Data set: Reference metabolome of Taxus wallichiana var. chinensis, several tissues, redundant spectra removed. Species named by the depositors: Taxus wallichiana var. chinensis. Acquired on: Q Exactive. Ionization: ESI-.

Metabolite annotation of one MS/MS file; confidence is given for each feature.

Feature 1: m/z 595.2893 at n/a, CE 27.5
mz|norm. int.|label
595.2896|100|C27H48O12P- precursor
279.2330|82|C18H31O2-
152.9958|72|C3H6O5P-
78.9590|25|O3P-
241.0120|22|C6H10O8P-
223.0013|10|C6H8O7P-
96.9695|6|H2O4P-
315.0484|4|C9H16O10P-
Assignment: Lipid: LPI 18:2 (C27H49O12P, [M-H]-).

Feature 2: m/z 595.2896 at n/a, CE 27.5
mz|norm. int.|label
595.2897|100|C27H48O12P- precursor
279.2331|97|C18H31O2-
152.9958|80|C3H6O5P-
78.9591|27|O3P-
241.0121|24|C6H10O8P-
223.0011|10|C6H8O7P-
96.9697|7|H2O4P-
315.0490|6|C9H16O10P-
171.0064|2|
Assignment: Level 3: LPI 18:2 | C27H49O12P | [M-H]-.

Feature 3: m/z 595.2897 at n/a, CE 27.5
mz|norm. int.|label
595.2899|100|C27H48O12P- precursor
279.2331|92|C18H31O2-
152.9959|69|C3H6O5P-
78.9591|27|O3P-
241.0118|20|C6H10O8P-
223.0013|9|C6H8O7P-
96.9695|5|H2O4P-
315.0493|5|C9H16O10P-
59.0138|3|
Assignment: Lipid: LPI 18:2 (C27H49O12P, [M-H]-). The chain is known only by its carbons and double bonds.

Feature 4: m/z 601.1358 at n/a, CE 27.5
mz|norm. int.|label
601.1365|100|C32H25O12- precursor
165.0194|92|C8H5O4-
467.0979|56|C24H19O10- (C8H6O2 lost)
315.0512|55|C16H11O7-
569.1093|54|C31H21O11- (CH4O lost)
121.0297|35|C7H5O2-
329.0668|27|C17H13O7-
312.0280|23|
139.0402|21|C7H7O3-
285.0414|20|C15H9O6-
465.1182|16|C25H21O9- (C7H4O3 lost)
300.0276|15|C15H8O7-•
271.0602|15|
163.0036|13|
109.0294|13|C6H5O2-
283.0246|13|
193.0139|11|C9H5O5-
179.0352|10|C9H7O4-
151.0403|9|C8H7O3-
313.0709|8|
149.0239|8|C8H5O3-
137.0242|6|C7H5O3-
Assignment: C32H25O12-; most likely C32H26O12 as [M-H]-. No structure assigned. Estimated probability 0.91.

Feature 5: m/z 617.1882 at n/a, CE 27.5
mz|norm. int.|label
419.1137|100|C24H19O7- (C6H14O7 lost)
437.1241|77|C24H21O8- (C6H12O6 lost)
617.1915|73|C30H33O14- precursor
289.0718|60|C15H13O6-
205.0508|50|C11H9O4-
109.0293|42|C6H5O2-
255.0661|38|C15H11O4-
407.1131|38|C23H19O7-
161.0249|36|C9H5O3-
123.0454|34|C7H7O2-
257.0815|30|C15H13O4-
245.0817|25|C14H13O4-
163.0402|23|C9H7O3-
125.0243|23|C6H5O3-
83.0139|20|C4H3O2-
133.0659|20|C9H9O-
149.0238|20|C8H5O3-
151.0399|20|C8H7O3-
247.0609|18|C13H11O5-
203.0712|16|C12H11O3-
267.0651|10|
295.0609|10|C17H11O5-
Assignment: C30H33O14-; most likely C30H34O14 as [M-H]-. No structure assigned. Estimated probability 0.97.

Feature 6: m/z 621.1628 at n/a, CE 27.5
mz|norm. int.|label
161.0244|100|C9H5O3-
139.0401|97|C7H7O3-
621.1628|75|C32H29O13- precursor
179.0350|45|C9H7O4-
111.0451|24|C6H7O2-
319.0824|23|C16H15O7-
109.0293|23|C6H5O2-
125.0245|21|C6H5O3-
164.0112|19|
301.0714|18|C16H13O6-
451.1045|18|C24H19O9- (C8H10O4 lost)
167.0347|14|C8H7O4-
177.0197|14|C9H5O4-
481.1155|10|C25H21O10- (C7H8O3 lost)
283.0608|9|C16H11O5-
137.0244|8|C7H5O3-
151.0400|7|C8H7O3-
289.0724|7|C15H13O6-
123.0453|6|C7H7O2-
124.0166|6|
296.0341|6|
257.0463|5|C14H9O5-
Assignment: C32H29O13-; most likely C32H30O13 as [M-H]-. No structure assigned. Estimated probability 0.98.

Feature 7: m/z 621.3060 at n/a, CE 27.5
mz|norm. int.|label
621.3056|100|C29H50O12P- precursor
305.2490|61|C20H33O2-
152.9959|50|C3H6O5P-
78.9591|28|O3P-
241.0118|23|C6H10O8P-
322.1212|9|C20H18O4-•
96.9696|5|H2O4P-
223.0019|4|C6H8O7P-
315.0500|4|
593.2889|3|
281.1211|3|
59.0135|3|C2H3O2-
207.0783|2|
191.1816|2|
Assignment: Level 3: LPI 20:3 | C29H51O12P | [M-H]-. Double-bond position and branching are not determined.

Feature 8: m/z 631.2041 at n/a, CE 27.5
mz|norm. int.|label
289.0721|100|C15H13O6-
203.0717|23|C12H11O3-
109.0295|19|C6H5O2-
245.0821|18|C14H13O4-
125.0244|18|C6H5O3-
205.0509|13|C11H9O4-
151.0400|12|C8H7O3-
123.0449|10|C7H7O2-
179.0351|9|C9H7O4-
137.0246|9|C7H5O3-
221.0821|6|C12H13O4-
149.0242|6|C8H5O3-
187.0401|5|C11H7O3-
161.0604|5|C10H9O2-
97.0295|5|C5H5O2-
202.0642|3|
165.0189|3|
188.0485|2|
227.0706|2|
81.0344|2|
159.0449|2|
Assignment: Best ion formula, uncertain: C31H35O14-. Estimated probability 0.79.
